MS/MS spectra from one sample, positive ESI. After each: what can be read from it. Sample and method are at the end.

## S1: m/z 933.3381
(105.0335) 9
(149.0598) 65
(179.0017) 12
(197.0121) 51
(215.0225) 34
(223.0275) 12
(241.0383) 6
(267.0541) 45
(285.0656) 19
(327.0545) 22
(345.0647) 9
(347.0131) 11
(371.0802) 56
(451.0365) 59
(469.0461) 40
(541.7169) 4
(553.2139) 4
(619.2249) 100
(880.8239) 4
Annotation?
Unknown. RT 4.9 min.

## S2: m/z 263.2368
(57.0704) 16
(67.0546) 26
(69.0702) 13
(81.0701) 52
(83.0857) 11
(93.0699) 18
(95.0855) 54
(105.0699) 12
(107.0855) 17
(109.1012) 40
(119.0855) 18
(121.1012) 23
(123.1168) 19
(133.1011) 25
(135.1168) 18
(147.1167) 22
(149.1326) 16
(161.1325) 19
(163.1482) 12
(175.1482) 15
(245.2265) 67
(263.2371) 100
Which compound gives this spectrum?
Composition C18H31O+; not identified further. RT 4.9 min.
Assigned peaks: 263.2371 precursor; 245.2265 C18H29+ (loss of H2O); 175.1482 C13H19+ (loss of C5H12O); 163.1482 C12H19+; 161.1325 C12H17+; 149.1326 C11H17+; 147.1167 C11H15+; 135.1168 C10H15+; 133.1011 C10H13+; 123.1168 C9H15+; 121.1012 C9H13+; 119.0855 C9H11+; 109.1012 C8H13+; 107.0855 C8H11+; 105.0699 C8H9+; 95.0855 C7H11+; 93.0699 C7H9+; 83.0857 C6H11+; 81.0701 C6H9+; 69.0702 C5H9+; 67.0546 C5H7+; 57.0704 C4H9+

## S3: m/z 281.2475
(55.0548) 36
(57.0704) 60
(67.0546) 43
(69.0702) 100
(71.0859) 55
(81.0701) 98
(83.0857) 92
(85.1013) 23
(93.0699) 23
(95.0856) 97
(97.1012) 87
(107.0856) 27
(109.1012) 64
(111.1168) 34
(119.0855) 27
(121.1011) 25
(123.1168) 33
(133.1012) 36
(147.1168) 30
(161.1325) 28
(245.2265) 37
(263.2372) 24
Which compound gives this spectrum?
Composition C18H33O2+; not identified further. Likely class: Fatty Acyls. RT 4.9 min.
Assigned peaks: 263.2372 C18H31O+ (loss of H2O); 245.2265 C18H29+ (loss of 2 H2O); 147.1168 C11H15+; 133.1012 C10H13+; 123.1168 C9H15+; 121.1011 C9H13+; 119.0855 C9H11+; 111.1168 C8H15+; 109.1012 C8H13+; 107.0856 C8H11+; 97.1012 C7H13+; 95.0856 C7H11+; 93.0699 C7H9+; 85.1013 C6H13+; 83.0857 C6H11+; 81.0701 C6H9+; 71.0859 C5H11+; 69.0702 C5H9+; 67.0546 C5H7+; 57.0704 C4H9+; 55.0548 C4H7+

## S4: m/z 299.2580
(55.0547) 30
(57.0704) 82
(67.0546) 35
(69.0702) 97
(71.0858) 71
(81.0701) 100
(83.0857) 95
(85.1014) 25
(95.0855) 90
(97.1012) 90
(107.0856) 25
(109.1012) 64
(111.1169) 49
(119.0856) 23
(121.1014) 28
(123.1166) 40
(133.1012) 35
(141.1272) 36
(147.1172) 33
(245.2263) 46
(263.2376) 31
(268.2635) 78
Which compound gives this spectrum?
Composition C18H35O3+; not identified further. RT 4.9 min.
Assigned peaks: 263.2376 C18H31O+ (loss of 2 H2O); 245.2263 C18H29+ (loss of 3 H2O); 147.1172 C11H15+; 141.1272 C9H17O+; 133.1012 C10H13+; 123.1166 C9H15+; 121.1014 C9H13+; 119.0856 C9H11+; 111.1169 C8H15+; 109.1012 C8H13+; 107.0856 C8H11+; 97.1012 C7H13+; 95.0855 C7H11+; 85.1014 C6H13+; 83.0857 C6H11+; 81.0701 C6H9+; 71.0858 C5H11+; 69.0702 C5H9+; 67.0546 C5H7+; 57.0704 C4H9+; 55.0547 C4H7+

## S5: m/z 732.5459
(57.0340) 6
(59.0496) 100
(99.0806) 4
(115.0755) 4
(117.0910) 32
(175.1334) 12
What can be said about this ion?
C36H74O13, seen as [M+NH4]+; assigned to PPG (12), CC(O)COC(C)COC(C)COC(C)COC(C)COC(C)COC(C)COC(C)COC(C)COC(C)COC(C)COC(C)CO. Likely class: Organooxygen compounds. RT 5.0 min.
Candidates for C36H74O13 [M+NH4]+, with the chance of each: PPG (12), CC(O)COC(C)COC(C)COC(C)COC(C)COC(C)COC(C)COC(C)COC(C)COC(C)COC(C)COC(C)CO, p=0.95; none of these, p=0.05
Assigned peaks: 175.1334 C9H19O3+; 117.0910 C6H13O2+; 115.0755 C6H11O2+; 99.0806 C6H11O+; 59.0496 C3H7O+; 57.0340 C3H5O+

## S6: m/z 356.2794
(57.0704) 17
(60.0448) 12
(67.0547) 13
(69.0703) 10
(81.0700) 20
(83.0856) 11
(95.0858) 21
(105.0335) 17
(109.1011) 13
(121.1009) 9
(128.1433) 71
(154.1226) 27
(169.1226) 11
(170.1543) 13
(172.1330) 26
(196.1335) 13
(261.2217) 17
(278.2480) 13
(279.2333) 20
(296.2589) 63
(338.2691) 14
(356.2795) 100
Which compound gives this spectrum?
Composition C20H38NO4+; not identified further. RT 5.0 min.
Assigned peaks: 356.2795 precursor; 338.2691 C20H36NO3+ (loss of H2O); 296.2589 C18H34NO2+ (loss of C2H4O2); 278.2480 C18H32NO+ (loss of C2H6O3); 261.2217 C18H29O+ (loss of C2H9NO3); 196.1335 C11H18NO2+; 172.1330 C9H18NO2+; 170.1543 C10H20NO+; 169.1226 C10H17O2+; 154.1226 C9H16NO+; 128.1433 C8H18N+; 121.1009 C9H13+; 109.1011 C8H13+; 105.0335 C7H5O+; 95.0858 C7H11+; 83.0856 C6H11+; 81.0700 C6H9+; 69.0703 C5H9+; 67.0547 C5H7+; 60.0448 C2H6NO+; 57.0704 C4H9+

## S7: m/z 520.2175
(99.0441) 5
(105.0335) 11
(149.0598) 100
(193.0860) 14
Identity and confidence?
Ion C26H34NO10+, likely [M+NH4]+ of C26H30O10; structure open. RT 5.0 min.
Candidates for C26H30O10 [M+NH4]+, with the chance of each: O=C(CCC(=O)OCCOCCOC(=O)c1ccccc1)OCCOCCOC(=O)c1ccccc1 (in silico), p=0.23; none of these, p=0.77
Assigned peaks: 193.0860 C11H13O3+; 149.0598 C9H9O2+; 105.0335 C7H5O+; 99.0441 C5H7O2+

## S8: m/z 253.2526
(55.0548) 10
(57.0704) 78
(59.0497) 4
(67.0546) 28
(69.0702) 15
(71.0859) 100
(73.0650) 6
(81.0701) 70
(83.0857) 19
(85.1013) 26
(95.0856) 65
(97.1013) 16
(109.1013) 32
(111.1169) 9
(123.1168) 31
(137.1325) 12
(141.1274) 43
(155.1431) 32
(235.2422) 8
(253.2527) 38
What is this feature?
Composition C17H33O+; not identified further. Likely class: Fatty Acyls. RT 5.0 min.
Assigned peaks: 253.2527 precursor; 235.2422 C17H31+ (loss of H2O); 155.1431 C10H19O+ (loss of C7H14); 141.1274 C9H17O+; 137.1325 C10H17+; 123.1168 C9H15+; 111.1169 C8H15+; 109.1013 C8H13+; 97.1013 C7H13+; 95.0856 C7H11+; 85.1013 C6H13+; 83.0857 C6H11+; 81.0701 C6H9+; 73.0650 C4H9O+; 71.0859 C5H11+; 69.0702 C5H9+; 67.0546 C5H7+; 59.0497 C3H7O+; 57.0704 C4H9+; 55.0548 C4H7+

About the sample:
Sample origin: Homo sapiens
Acquired on: Q Exactive
Preparation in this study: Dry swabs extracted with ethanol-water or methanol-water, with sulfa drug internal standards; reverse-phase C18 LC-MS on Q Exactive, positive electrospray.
Sample: time: day 14; treatment: bacteriophage therapy with antibiotics; extract: ethanol-water (1:1); clinical group: Staphylococcus aureus device infection; method: C18 reverse phase, positive ESI, Q Exactive; material: skin swab
Title: Bacteriophage
